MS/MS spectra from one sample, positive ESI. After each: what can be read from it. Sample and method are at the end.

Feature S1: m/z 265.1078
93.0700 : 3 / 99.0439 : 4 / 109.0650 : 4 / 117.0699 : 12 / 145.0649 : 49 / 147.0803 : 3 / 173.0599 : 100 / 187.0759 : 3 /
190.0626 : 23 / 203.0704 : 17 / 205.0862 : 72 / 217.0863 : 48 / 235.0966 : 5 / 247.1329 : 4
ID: Composition C14H17O5+; not identified further. (p = 1.00). RT 194 s.
Peak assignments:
  m/z 235.0966 C13H15O4+ loss of CH2O
  m/z 217.0863 C13H13O3+ loss of CH4O2
  m/z 205.0862 C12H13O3+ loss of C2H4O2
  m/z 203.0704 C12H11O3+ loss of C2H6O2
  m/z 190.0626 C11H10O3+•
  m/z 173.0599 C11H9O2+ loss of C3H8O3
  m/z 145.0649 C10H9O+ loss of C4H8O4
  m/z 117.0699 C9H9+ loss of C5H8O5

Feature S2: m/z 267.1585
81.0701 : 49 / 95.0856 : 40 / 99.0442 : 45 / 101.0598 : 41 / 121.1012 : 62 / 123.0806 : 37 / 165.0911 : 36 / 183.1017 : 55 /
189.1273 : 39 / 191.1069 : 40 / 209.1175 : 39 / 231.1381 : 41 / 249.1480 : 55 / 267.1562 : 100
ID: No annotation. RT 200 s.

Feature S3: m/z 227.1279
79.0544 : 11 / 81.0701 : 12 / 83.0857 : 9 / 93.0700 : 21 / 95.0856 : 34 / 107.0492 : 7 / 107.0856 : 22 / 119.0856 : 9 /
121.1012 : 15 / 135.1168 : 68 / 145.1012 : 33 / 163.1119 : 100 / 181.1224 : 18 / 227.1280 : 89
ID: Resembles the [M+H]+ spectrum of Dodecanedioic acid (O=C(O)CCCCCCCCCCC(=O)O, m/z 231.1591); the precursor differs by -H4. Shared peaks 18, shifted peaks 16. Ion C12H19O4+, neutral C12H18O4. Treat the relationship as a lead only. RT 201 s.
Peak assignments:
  m/z 227.1280 precursor
  m/z 181.1224 C11H17O2+ loss of CH2O2
  m/z 163.1119 C11H15O+ loss of CH2O2 + H2O
  m/z 145.1012 C11H13+ loss of CH6O4
  m/z 135.1168 C10H15+ loss of C2H4O4
  m/z 119.0856 C9H11+ loss of C3H8O4
  m/z 107.0856 C8H11+ loss of C4H8O4
  m/z 107.0492 C7H7O+ loss of C5H12O3
  m/z 95.0856 C7H11+ loss of C5H8O4
  m/z 93.0700 C7H9+ loss of C5H10O4
  m/z 83.0857 C6H11+ loss of C6H8O4
  m/z 81.0701 C6H9+ loss of C6H10O4
  m/z 79.0544 C6H7+ loss of C6H12O4

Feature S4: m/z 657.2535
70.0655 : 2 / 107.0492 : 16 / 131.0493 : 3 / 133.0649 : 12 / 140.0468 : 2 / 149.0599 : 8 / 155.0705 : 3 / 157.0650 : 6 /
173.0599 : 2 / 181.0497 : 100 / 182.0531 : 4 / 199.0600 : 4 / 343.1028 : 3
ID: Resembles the [M+H]+ spectrum of a known compound (O=C(CCc1ccc(O)cc1)CC(CCc1ccc(O)cc1)OC1OC(COC(=O)C=Cc2ccc(O)cc2)C(O)C(O)C1O, m/z 623.2487); the precursor differs by +H2O2. 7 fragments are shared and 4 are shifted. That gives C34H40O13 ([M+H]+). Likely change: two hydroxyls across a double bond. RT 202 s.
Peak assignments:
  m/z 199.0600 C9H11O5+
  m/z 181.0497 C9H9O4+
  m/z 173.0599 C11H9O2+
  m/z 157.0650 C11H9O+
  m/z 149.0599 C9H9O2+
  m/z 133.0649 C9H9O+
  m/z 131.0493 C9H7O+
  m/z 107.0492 C7H7O+

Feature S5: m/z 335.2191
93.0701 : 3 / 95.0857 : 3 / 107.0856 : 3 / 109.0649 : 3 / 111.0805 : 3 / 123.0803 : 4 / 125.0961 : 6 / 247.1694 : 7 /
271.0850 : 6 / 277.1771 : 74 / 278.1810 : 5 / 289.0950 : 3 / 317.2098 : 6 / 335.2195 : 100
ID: Likely formula C18H32O4 ([M+Na]+, ion C18H32NaO4+). (p = 0.95). RT 208 s.
Peak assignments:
  m/z 335.2195 precursor
  m/z 317.2098 C18H30NaO3+ loss of H2O
  m/z 277.1771 C15H26NaO3+ loss of C3H6O
  m/z 247.1694 C16H23O2+ loss of C2H9NaO2
  m/z 125.0961 C8H13O+
  m/z 123.0803 C8H11O+
  m/z 109.0649 C7H9O+
  m/z 107.0856 C8H11+
  m/z 95.0857 C7H11+
  m/z 93.0701 C7H9+

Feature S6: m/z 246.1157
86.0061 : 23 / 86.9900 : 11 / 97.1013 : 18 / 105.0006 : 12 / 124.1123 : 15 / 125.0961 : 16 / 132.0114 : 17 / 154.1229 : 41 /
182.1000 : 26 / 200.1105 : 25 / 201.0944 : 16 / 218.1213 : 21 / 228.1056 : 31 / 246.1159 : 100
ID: Likely formula C11H19NO3S ([M+H]+, ion C11H20NO3S+). (p = 0.82). RT 212 s.
Possible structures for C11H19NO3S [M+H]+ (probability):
  CCCCCCC(=O)C1NC(C(=O)O)CS1 (in silico): 19%
  6-hexyl-5-oxothiomorpholine-3-carboxylic acid, CCCCCCC1SCC(C(=O)O)NC1=O: 3%
  other: 78%
Peak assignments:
  m/z 246.1159 precursor
  m/z 228.1056 C11H18NO2S+ loss of H2O
  m/z 218.1213 C10H20NO2S+ loss of CO
  m/z 201.0944 C10H17O2S+ loss of CH3NO
  m/z 200.1105 C10H18NOS+ loss of CH2O2
  m/z 182.1000 C10H16NS+ loss of CH2O2 + H2O
  m/z 154.1229 C9H16NO+ loss of C2H4O2S
  m/z 132.0114 C4H6NO2S+ loss of C7H14O
  m/z 125.0961 C8H13O+ loss of C3H7NO2S
  m/z 124.1123 C8H14N+ loss of C3H6O3S
  m/z 105.0006 C3H5O2S+ loss of C8H15NO
  m/z 97.1013 C7H13+ loss of C4H7NO3S
  m/z 86.9900 C3H3OS+ loss of C8H17NO2
  m/z 86.0061 C3H4NS+ loss of C8H16O3

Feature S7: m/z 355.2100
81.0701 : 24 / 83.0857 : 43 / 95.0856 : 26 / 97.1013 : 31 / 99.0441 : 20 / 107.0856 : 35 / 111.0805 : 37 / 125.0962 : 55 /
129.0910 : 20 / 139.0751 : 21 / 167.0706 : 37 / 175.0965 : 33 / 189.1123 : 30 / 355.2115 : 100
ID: Tentative composition C19H31O6+. (p = 0.81). RT 213 s.
Peak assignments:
  m/z 355.2115 precursor
  m/z 189.1123 C9H17O4+ loss of C10H14O2
  m/z 175.0965 C8H15O4+ loss of C11H16O2
  m/z 167.0706 C9H11O3+ loss of C10H20O3
  m/z 139.0751 C8H11O2+
  m/z 129.0910 C7H13O2+
  m/z 125.0962 C8H13O+
  m/z 111.0805 C7H11O+
  m/z 107.0856 C8H11+
  m/z 99.0441 C5H7O2+
  m/z 97.1013 C7H13+
  m/z 95.0856 C7H11+
  m/z 83.0857 C6H11+
  m/z 81.0701 C6H9+

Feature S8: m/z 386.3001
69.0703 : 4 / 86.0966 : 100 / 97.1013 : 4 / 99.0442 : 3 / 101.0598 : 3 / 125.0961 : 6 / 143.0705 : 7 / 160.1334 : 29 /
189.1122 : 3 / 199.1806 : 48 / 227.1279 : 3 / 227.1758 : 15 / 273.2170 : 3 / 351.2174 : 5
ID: Likely formula C20H39N3O4 ([M+H]+, ion C20H40N3O4+). Class: Polypeptides. (p = 0.94). RT 214 s.
Peak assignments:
  m/z 227.1758 C12H23N2O2+ loss of C8H17NO2
  m/z 199.1806 C11H23N2O+ loss of C9H17NO3
  m/z 160.1334 C8H18NO2+
  m/z 143.0705 C7H11O3+
  m/z 125.0961 C8H13O+
  m/z 97.1013 C7H13+
  m/z 86.0966 C5H12N+

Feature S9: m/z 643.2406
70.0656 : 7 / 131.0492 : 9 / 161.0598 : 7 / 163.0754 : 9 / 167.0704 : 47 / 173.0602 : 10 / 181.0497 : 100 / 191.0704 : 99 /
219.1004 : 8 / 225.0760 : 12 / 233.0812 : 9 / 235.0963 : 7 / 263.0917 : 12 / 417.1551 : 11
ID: Neutral formula C33H38O13 ([M+H]+); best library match HDPP-syringaresinol, SMILES COc1cc(C(=O)C(CO)Oc2c(OC)cc(C3OCC4C(c5cc(OC)c(O)c(OC)c5)OCC34)cc2OC)cc(OC)c1O. RT 218 s.
Peak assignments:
  m/z 417.1551 C22H25O8+
  m/z 263.0917 C14H15O5+
  m/z 235.0963 C13H15O4+
  m/z 233.0812 C13H13O4+
  m/z 225.0760 C11H13O5+
  m/z 191.0704 C11H11O3+
  m/z 181.0497 C9H9O4+
  m/z 173.0602 C11H9O2+
  m/z 167.0704 C9H11O3+
  m/z 163.0754 C10H11O2+
  m/z 161.0598 C10H9O2+
  m/z 131.0492 C9H7O+

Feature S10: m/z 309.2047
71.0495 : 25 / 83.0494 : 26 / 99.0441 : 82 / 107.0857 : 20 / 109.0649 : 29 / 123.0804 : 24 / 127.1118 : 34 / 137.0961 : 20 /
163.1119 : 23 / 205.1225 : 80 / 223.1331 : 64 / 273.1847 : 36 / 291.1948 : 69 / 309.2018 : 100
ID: Unassigned. RT 219 s.

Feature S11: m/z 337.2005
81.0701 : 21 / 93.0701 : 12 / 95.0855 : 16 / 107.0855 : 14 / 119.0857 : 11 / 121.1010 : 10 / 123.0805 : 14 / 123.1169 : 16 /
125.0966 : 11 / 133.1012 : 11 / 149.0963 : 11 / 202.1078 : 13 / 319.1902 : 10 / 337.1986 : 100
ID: Unassigned. RT 221 s.

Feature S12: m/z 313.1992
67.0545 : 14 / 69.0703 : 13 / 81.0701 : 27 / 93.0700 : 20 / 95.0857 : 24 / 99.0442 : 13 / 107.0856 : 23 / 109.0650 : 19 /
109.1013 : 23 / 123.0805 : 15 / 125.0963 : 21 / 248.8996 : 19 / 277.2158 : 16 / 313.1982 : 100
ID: No confident match or formula. RT 221 s.

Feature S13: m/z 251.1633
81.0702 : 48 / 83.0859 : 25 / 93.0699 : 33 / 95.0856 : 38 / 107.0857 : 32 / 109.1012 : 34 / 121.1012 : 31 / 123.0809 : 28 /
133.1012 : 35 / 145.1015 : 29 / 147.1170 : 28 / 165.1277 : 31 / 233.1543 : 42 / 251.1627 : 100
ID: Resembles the [M+H-H2O]+ spectrum of FA 18:3;O2 (m/z 293.2111); the precursor differs by -C3H6. (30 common, 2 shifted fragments) That gives C15H23O3+. The formula is firmer than the structure. RT 223 s.
Peak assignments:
  m/z 251.1627 precursor
  m/z 233.1543 C15H21O2+ loss of H2O
  m/z 147.1170 C11H15+ loss of C4H8O3
  m/z 145.1015 C11H13+ loss of C4H10O3
  m/z 123.0809 C8H11O+ loss of C7H12O2
  m/z 109.1012 C8H13+ loss of C7H10O3
  m/z 107.0857 C8H11+ loss of C7H12O3
  m/z 95.0856 C7H11+ loss of C8H12O3
  m/z 93.0699 C7H9+ loss of C8H14O3
  m/z 83.0859 C6H11+ loss of C9H12O3
  m/z 81.0702 C6H9+ loss of C9H14O3

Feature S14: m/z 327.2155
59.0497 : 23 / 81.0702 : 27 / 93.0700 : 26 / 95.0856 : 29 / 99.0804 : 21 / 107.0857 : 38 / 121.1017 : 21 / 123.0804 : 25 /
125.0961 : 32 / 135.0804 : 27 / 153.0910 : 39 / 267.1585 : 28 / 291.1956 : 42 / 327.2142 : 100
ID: No annotation. RT 225 s.

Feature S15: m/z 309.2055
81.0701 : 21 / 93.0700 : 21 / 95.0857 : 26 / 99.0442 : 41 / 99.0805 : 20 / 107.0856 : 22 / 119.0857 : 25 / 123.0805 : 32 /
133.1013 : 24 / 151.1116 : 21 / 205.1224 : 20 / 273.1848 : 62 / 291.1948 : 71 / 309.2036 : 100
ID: No confident match or formula. RT 229 s.

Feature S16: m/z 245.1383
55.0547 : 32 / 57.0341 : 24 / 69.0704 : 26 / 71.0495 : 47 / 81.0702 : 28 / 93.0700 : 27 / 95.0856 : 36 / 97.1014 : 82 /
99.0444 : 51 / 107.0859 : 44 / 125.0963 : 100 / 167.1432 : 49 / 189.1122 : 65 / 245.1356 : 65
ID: Unassigned. RT 231 s.

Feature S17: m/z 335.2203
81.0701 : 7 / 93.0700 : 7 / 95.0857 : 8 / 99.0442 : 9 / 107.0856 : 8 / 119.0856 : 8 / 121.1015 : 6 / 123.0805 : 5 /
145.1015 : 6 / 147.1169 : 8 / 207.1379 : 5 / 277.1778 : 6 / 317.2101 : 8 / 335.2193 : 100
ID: Not annotated. RT 234 s.

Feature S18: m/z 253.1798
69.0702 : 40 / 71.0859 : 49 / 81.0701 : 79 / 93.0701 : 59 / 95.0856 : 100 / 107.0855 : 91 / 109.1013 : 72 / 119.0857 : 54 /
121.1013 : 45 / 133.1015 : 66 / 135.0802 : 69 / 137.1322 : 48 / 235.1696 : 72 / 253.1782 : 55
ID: Tentative: Walleminone (C15H24O3, [M+H]+), C12CC(C)(C)C1CC(=O)C(C)C(O)C(O)CC2=C, or a close isomer. Ambiguous: 7-methylidene-10-oxo-4-propan-2-ylundec-5-enoic acid (C=C(C=CC(CCC(=O)O)C(C)C)CCC(C)=O) fits too. (Prenol lipids). RT 235 s.
Peak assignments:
  m/z 253.1782 precursor
  m/z 235.1696 C15H23O2+ loss of H2O
  m/z 119.0857 C9H11+ loss of C6H14O3
  m/z 109.1013 C8H13+ loss of C7H12O3
  m/z 107.0855 C8H11+ loss of C7H14O3
  m/z 95.0856 C7H11+ loss of C8H14O3
  m/z 93.0701 C7H9+ loss of C8H16O3
  m/z 81.0701 C6H9+ loss of C9H16O3
  m/z 69.0702 C5H9+ loss of C10H16O3

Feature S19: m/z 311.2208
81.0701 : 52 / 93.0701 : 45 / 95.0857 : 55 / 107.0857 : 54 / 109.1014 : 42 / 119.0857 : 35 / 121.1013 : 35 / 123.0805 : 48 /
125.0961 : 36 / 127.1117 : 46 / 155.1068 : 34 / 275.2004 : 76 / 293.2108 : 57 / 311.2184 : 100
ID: No annotation. RT 240 s.

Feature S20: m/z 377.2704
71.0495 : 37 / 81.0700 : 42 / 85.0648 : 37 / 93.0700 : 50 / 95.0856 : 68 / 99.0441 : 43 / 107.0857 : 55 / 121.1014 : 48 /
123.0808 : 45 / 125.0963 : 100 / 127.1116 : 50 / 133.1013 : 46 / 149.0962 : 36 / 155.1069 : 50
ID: Tentative composition C23H37O4+. This ion alone may not settle the call. (p = 0.78). RT 245 s.
Peak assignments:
  m/z 155.1069 C9H15O2+
  m/z 149.0962 C10H13O+
  m/z 127.1116 C8H15O+
  m/z 125.0963 C8H13O+
  m/z 123.0808 C8H11O+
  m/z 107.0857 C8H11+
  m/z 99.0441 C5H7O2+
  m/z 95.0856 C7H11+
  m/z 93.0700 C7H9+
  m/z 85.0648 C5H9O+
  m/z 81.0700 C6H9+
  m/z 71.0495 C4H7O+

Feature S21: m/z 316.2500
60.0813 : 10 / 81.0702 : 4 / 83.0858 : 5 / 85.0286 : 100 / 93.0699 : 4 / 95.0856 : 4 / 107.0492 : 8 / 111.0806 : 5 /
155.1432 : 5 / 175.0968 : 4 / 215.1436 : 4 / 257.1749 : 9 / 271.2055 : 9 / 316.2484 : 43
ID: [M+H]+ of CAR 10:0, C17H33NO4 (rule-based lipid annotation). Branching and the place of the chain on the backbone are not determined. RT 247 s.
Peak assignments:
  m/z 316.2484 precursor
  m/z 257.1749 C14H25O4+ loss of C3H9N
  m/z 175.0968 C8H15O4+ loss of C9H19N
  m/z 155.1432 C10H19O+ loss of C7H15NO3
  m/z 111.0806 C7H11O+
  m/z 107.0492 C7H7O+
  m/z 95.0856 C7H11+
  m/z 85.0286 C4H5O2+
  m/z 83.0858 C6H11+
  m/z 60.0813 C3H10N+

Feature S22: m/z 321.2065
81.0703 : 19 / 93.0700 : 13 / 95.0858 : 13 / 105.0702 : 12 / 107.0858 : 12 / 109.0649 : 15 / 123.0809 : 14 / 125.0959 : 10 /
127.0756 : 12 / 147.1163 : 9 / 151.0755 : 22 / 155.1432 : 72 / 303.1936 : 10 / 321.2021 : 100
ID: No annotation. RT 248 s.

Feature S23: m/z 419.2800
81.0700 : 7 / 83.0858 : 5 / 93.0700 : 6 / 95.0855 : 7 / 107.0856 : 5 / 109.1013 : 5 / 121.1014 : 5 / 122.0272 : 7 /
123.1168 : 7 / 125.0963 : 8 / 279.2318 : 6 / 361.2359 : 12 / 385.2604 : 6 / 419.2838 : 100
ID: Unassigned. RT 254 s.

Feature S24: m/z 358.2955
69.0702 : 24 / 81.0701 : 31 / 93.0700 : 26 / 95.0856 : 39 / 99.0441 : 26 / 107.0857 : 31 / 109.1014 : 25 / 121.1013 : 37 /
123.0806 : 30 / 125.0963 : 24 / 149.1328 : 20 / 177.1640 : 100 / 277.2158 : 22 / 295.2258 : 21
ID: Tentative composition C20H40NO4+. (p = 0.78). RT 258 s.
Peak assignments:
  m/z 295.2258 C18H31O3+ loss of C2H9NO
  m/z 277.2158 C18H29O2+ loss of C2H11NO2
  m/z 177.1640 C13H21+ loss of C7H19NO4
  m/z 149.1328 C11H17+
  m/z 125.0963 C8H13O+
  m/z 123.0806 C8H11O+
  m/z 109.1014 C8H13+
  m/z 107.0857 C8H11+
  m/z 99.0441 C5H7O2+
  m/z 95.0856 C7H11+
  m/z 93.0700 C7H9+
  m/z 81.0701 C6H9+
  m/z 69.0702 C5H9+

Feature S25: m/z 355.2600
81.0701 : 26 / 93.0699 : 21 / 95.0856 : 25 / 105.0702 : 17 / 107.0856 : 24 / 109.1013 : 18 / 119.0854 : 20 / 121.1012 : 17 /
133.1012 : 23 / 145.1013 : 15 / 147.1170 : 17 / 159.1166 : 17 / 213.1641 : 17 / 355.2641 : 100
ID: No annotation. RT 258 s.

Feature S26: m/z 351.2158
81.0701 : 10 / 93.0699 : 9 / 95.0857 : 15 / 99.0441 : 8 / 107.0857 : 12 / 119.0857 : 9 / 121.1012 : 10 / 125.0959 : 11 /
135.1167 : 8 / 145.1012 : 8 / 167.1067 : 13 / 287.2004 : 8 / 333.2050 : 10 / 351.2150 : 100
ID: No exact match. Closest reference: FA 18:3;O2 ([M+H-H2O]+ 293.2111), shifted by +58.0055 (+C2H2O2). (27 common, 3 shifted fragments) That gives C20H31O5+. The scaffold is a hypothesis. RT 262 s.
Peak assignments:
  m/z 351.2150 precursor
  m/z 333.2050 C20H29O4+ loss of H2O
  m/z 167.1067 C10H15O2+ loss of C10H16O3
  m/z 145.1012 C11H13+
  m/z 135.1167 C10H15+
  m/z 125.0959 C8H13O+
  m/z 119.0857 C9H11+
  m/z 107.0857 C8H11+
  m/z 95.0857 C7H11+
  m/z 93.0699 C7H9+
  m/z 81.0701 C6H9+

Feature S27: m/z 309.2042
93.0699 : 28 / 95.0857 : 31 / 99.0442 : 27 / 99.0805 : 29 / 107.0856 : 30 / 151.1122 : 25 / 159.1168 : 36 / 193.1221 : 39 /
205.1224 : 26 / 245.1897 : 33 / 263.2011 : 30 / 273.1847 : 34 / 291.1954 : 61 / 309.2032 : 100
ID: Unknown. RT 264 s.

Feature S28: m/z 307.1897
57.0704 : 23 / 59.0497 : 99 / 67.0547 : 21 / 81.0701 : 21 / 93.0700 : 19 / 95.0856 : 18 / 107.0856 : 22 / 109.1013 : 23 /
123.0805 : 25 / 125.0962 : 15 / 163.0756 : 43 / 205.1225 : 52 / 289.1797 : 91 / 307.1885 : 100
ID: Unassigned. RT 265 s.

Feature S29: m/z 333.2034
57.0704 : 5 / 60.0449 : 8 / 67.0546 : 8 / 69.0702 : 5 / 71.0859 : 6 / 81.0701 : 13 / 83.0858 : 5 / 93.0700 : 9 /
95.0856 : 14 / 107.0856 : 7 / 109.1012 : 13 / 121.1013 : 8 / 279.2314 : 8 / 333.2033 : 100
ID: Likely formula C18H30O4 ([M+Na]+, ion C18H30NaO4+). (p = 0.95). RT 273 s.
Peak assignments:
  m/z 333.2033 precursor
  m/z 109.1012 C8H13+
  m/z 107.0856 C8H11+
  m/z 95.0856 C7H11+
  m/z 93.0700 C7H9+
  m/z 83.0858 C6H11+
  m/z 81.0701 C6H9+
  m/z 71.0859 C5H11+
  m/z 69.0702 C5H9+
  m/z 67.0546 C5H7+
  m/z 57.0704 C4H9+

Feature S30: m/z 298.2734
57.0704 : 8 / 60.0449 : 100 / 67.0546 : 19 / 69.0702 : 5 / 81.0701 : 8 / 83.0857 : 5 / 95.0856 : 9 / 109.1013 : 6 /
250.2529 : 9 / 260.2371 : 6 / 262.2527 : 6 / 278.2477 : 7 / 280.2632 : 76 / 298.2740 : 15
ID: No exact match. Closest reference: a known compound, CCCCCCCCCCCCCCCC(=O)NCC(C)O ([M+H]+ 314.3054), shifted by -16.0313 (-CH4). (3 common, 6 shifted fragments) Ion C18H36NO2+, neutral C18H35NO2. The scaffold is a hypothesis. RT 273 s.
Peak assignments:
  m/z 298.2740 precursor
  m/z 280.2632 C18H34NO+ loss of H2O
  m/z 109.1013 C8H13+ loss of C10H23NO2
  m/z 95.0856 C7H11+
  m/z 83.0857 C6H11+
  m/z 81.0701 C6H9+
  m/z 69.0702 C5H9+
  m/z 67.0546 C5H7+
  m/z 60.0449 C2H6NO+

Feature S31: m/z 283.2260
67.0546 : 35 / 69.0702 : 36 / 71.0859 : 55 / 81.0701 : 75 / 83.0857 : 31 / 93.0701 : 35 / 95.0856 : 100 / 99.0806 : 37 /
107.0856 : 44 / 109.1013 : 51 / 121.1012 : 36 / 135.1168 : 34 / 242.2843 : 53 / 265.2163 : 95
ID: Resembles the [M+H-H2O]+ spectrum of 8-hydroxy-8-(3-octyloxiran-2-yl)octanoic acid (CCCCCCCCC1OC1C(O)CCCCCCC(=O)O, m/z 297.2424); the precursor differs by -CH2. 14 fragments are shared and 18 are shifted. Ion formula C17H31O3+. The scaffold is a hypothesis. RT 275 s.
Peak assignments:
  m/z 265.2163 C17H29O2+ loss of H2O
  m/z 135.1168 C10H15+ loss of C7H16O3
  m/z 109.1013 C8H13+ loss of C9H18O3
  m/z 107.0856 C8H11+ loss of C9H20O3
  m/z 95.0856 C7H11+ loss of C10H20O3
  m/z 93.0701 C7H9+ loss of C10H22O3
  m/z 83.0857 C6H11+
  m/z 81.0701 C6H9+
  m/z 71.0859 C5H11+
  m/z 69.0702 C5H9+
  m/z 67.0546 C5H7+

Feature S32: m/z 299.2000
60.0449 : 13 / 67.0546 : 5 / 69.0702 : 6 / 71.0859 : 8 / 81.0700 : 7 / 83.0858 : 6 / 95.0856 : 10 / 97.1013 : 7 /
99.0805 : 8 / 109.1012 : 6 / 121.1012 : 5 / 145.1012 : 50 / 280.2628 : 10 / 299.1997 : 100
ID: Composition C20H27O2+; not identified further. (p = 1.00). RT 276 s.
Possible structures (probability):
  CC(C)(O)c1ccc2c(c1)CCC1C(C)(C(=O)O)CCCC21C as [M+H-H2O]+: 24%
  C=CCc1ccc2c(c1)CCC1C(C)(C(=O)O)CCCC21C as [M+H]+: 5%
  3,4-didehydroretinoic acid, CC(C=CC1=C(C)C=CCC1(C)C)=CC=CC(C)=CC(=O)O as [M+H]+: 4%
  other: 67%
Peak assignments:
  m/z 299.1997 precursor
  m/z 145.1012 C11H13+ loss of C9H14O2
  m/z 109.1012 C8H13+ loss of C12H14O2
  m/z 99.0805 C6H11O+
  m/z 97.1013 C7H13+
  m/z 95.0856 C7H11+
  m/z 83.0858 C6H11+
  m/z 81.0700 C6H9+
  m/z 71.0859 C5H11+
  m/z 69.0702 C5H9+
  m/z 67.0546 C5H7+

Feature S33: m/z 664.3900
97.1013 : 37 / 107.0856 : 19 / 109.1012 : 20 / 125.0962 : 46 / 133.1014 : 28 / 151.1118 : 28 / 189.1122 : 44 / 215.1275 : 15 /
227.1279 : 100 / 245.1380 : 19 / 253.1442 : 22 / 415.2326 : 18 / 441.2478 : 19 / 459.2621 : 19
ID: Likely formula C32H54O13 ([M+NH4]+, ion C32H58NO13+). (p = 0.99). RT 283 s.
Peak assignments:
  m/z 459.2621 C23H39O9+
  m/z 441.2478 C23H37O8+
  m/z 415.2326 C21H35O8+
  m/z 253.1442 C14H21O4+
  m/z 245.1380 C12H21O5+
  m/z 227.1279 C12H19O4+
  m/z 215.1275 C11H19O4+
  m/z 189.1122 C9H17O4+
  m/z 151.1118 C10H15O+
  m/z 125.0962 C8H13O+
  m/z 109.1012 C8H13+
  m/z 107.0856 C8H11+
  m/z 97.1013 C7H13+

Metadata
Organism: Homo sapiens
Acquired on: Q Exactive
Material: vagina
Clinical group: healthy
Method: C18 positive ESI, Q Exactive
Extract: ethanol-water (9:1)
Project: Amerindians UrbanizationGradient
Repository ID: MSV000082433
